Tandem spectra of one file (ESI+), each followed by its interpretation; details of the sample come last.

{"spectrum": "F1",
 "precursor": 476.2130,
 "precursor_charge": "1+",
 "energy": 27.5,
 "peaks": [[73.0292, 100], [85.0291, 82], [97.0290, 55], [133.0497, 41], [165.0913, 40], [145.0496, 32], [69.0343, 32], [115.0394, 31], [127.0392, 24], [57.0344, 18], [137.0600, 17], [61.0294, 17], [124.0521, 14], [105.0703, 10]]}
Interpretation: Ion C21H34NO11+, likely [M+NH4]+ of C21H30O11; structure open. Estimated probability 0.99.
Candidates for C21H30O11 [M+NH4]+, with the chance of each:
  0.44 Gein, C=CCc1ccc(OC2OC(COC3OCC(O)C(O)C3O)C(O)C(O)C2O)c(OC)c1
  0.56 something else
Peaks:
  57.0344: C3H5O+
  61.0294: C2H5O2+
  69.0343: C4H5O+
  73.0292: C3H5O2+
  85.0291: C4H5O2+
  97.0290: C5H5O2+
  105.0703: C8H9+
  115.0394: C5H7O3+
  124.0521: C7H8O2+•
  127.0392: C6H7O3+
  133.0497: C5H9O4+
  137.0600: C8H9O2+
  145.0496: C6H9O4+
  165.0913: C10H13O2+

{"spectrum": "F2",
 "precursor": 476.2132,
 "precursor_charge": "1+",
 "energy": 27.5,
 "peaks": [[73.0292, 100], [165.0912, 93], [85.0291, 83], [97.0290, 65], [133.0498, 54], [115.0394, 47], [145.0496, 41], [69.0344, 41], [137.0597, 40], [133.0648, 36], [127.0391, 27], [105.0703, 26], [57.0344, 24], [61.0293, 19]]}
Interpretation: Ion C21H34NO11+, likely [M+NH4]+ of C21H30O11; structure open. Estimated probability 0.99.
Candidates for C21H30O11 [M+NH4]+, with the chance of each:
  0.44 Gein, C=CCc1ccc(OC2OC(COC3OCC(O)C(O)C3O)C(O)C(O)C2O)c(OC)c1
  0.56 something else
Peaks:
  57.0344: C3H5O+
  61.0293: C2H5O2+
  69.0344: C4H5O+
  73.0292: C3H5O2+
  85.0291: C4H5O2+
  97.0290: C5H5O2+
  105.0703: C8H9+
  115.0394: C5H7O3+
  127.0391: C6H7O3+
  133.0498: C5H9O4+
  133.0648: C9H9O+
  137.0597: C8H9O2+
  145.0496: C6H9O4+
  165.0912: C10H13O2+

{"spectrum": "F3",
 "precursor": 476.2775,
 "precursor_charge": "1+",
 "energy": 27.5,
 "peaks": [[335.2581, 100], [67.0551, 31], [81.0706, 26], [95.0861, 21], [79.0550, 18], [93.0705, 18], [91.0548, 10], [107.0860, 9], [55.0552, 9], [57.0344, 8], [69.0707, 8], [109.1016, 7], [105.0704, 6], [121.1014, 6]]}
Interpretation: [M+H]+ of LPE 18:3, C23H42NO7P (rule-based lipid annotation). The chain is known only by its carbons and double bonds.
Peaks:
  55.0552: C4H7+
  57.0344: C3H5O+
  67.0551: C5H7+
  69.0707: C5H9+
  79.0550: C6H7+
  81.0706: C6H9+
  91.0548: C7H7+
  93.0705: C7H9+
  95.0861: C7H11+
  105.0704: C8H9+
  107.0860: C8H11+
  109.1016: C8H13+
  121.1014: C9H13+
  335.2581: C21H35O3+ loss of C2H8NO4P

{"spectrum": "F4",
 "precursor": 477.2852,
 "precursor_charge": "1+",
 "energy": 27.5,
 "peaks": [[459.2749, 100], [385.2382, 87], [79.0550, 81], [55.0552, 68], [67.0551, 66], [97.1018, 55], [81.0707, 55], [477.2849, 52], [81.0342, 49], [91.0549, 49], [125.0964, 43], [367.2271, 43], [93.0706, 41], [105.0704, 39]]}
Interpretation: Composition C27H41O7+; not identified further. Estimated probability 0.95.
Peaks:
  55.0552: C4H7+
  67.0551: C5H7+
  79.0550: C6H7+
  81.0342: C5H5O+
  81.0707: C6H9+
  91.0549: C7H7+
  93.0706: C7H9+
  97.1018: C7H13+
  105.0704: C8H9+
  125.0964: C8H13O+
  367.2271: C24H31O3+ loss of C3H10O4
  385.2382: C24H33O4+ loss of C3H8O3
  459.2749: C27H39O6+ loss of H2O
  477.2849: C27H41O7+ precursor

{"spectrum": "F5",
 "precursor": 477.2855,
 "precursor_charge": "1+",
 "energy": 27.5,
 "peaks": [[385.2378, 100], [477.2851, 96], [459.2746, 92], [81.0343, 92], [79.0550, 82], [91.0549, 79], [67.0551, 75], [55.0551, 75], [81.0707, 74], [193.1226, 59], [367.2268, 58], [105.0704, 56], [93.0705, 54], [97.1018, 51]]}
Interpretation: Composition C27H41O7+; not identified further. Estimated probability 0.95.
Peaks:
  55.0551: C4H7+
  67.0551: C5H7+
  79.0550: C6H7+
  81.0343: C5H5O+
  81.0707: C6H9+
  91.0549: C7H7+
  93.0705: C7H9+
  97.1018: C7H13+
  105.0704: C8H9+
  193.1226: C12H17O2+
  367.2268: C24H31O3+ loss of C3H10O4
  385.2378: C24H33O4+ loss of C3H8O3
  459.2746: C27H39O6+ loss of H2O
  477.2851: C27H41O7+ precursor

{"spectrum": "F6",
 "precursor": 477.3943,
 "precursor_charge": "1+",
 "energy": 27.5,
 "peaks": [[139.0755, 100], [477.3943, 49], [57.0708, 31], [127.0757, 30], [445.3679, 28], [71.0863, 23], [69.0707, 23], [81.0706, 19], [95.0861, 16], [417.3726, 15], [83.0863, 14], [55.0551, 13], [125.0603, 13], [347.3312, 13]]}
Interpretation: Composition C30H53O4+; not identified further. Estimated probability 0.98.
Peaks:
  55.0551: C4H7+
  57.0708: C4H9+
  69.0707: C5H9+
  71.0863: C5H11+
  81.0706: C6H9+
  83.0863: C6H11+
  95.0861: C7H11+
  125.0603: C7H9O2+
  127.0757: C7H11O2+
  139.0755: C8H11O2+
  347.3312: C24H43O+ loss of C6H10O3
  417.3726: C28H49O2+ loss of C2H4O2
  445.3679: C29H49O3+ loss of CH4O
  477.3943: C30H53O4+ precursor

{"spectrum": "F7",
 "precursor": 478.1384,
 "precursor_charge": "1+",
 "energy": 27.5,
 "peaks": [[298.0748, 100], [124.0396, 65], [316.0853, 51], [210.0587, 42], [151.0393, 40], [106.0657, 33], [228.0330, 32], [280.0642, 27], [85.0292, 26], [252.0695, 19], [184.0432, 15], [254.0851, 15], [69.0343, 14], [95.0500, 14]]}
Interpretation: Ion C19H28NO11S+, likely [M+H]+ of C19H27NO11S; structure open. Estimated probability 0.94.
Candidates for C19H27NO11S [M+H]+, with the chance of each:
  0.15 C=CC1C(OC2OC(CO)C(O)C(O)C2O)OC=C(C(=O)O)C1CC1NC(C(=O)O)CS1 (in silico)
  0.85 something else
Peaks:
  69.0343: C4H5O+
  85.0292: C4H5O2+
  95.0500: C6H7O+
  106.0657: C7H8N+
  124.0396: C6H6NO2+
  151.0393: C8H7O3+
  184.0432: C8H10NO2S+
  210.0587: C10H12NO2S+
  228.0330: C9H10NO4S+
  252.0695: C12H14NO3S+
  254.0851: C12H16NO3S+
  280.0642: C13H14NO4S+ loss of C6H14O7
  298.0748: C13H16NO5S+ loss of C6H12O6
  316.0853: C13H18NO6S+ loss of C6H10O5

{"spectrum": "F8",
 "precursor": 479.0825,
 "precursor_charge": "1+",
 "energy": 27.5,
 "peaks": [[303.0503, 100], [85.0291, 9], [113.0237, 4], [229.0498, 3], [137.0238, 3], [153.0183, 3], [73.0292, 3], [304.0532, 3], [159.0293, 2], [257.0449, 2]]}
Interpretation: Putatively Quercetin-3-O-glucuronide (C21H18O13, [M+H]+): O=C(O)C1OC(Oc2c(-c3ccc(O)c(O)c3)oc3cc(O)cc(O)c3c2=O)C(O)C(O)C1O Regioisomers cannot be ruled out by MS2.
Peaks:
  73.0292: C3H5O2+
  85.0291: C4H5O2+
  113.0237: C5H5O3+
  137.0238: C7H5O3+
  153.0183: C7H5O4+
  159.0293: C6H7O5+
  229.0498: C13H9O4+
  257.0449: C14H9O5+
  303.0503: C15H11O7+ loss of C6H8O6

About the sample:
Organism listed for the study: Nyssa sinensis
Acquired on: Q Exactive
Study: Reference metabolome of Nyssa sinensis, several tissues, redundant spectra removed
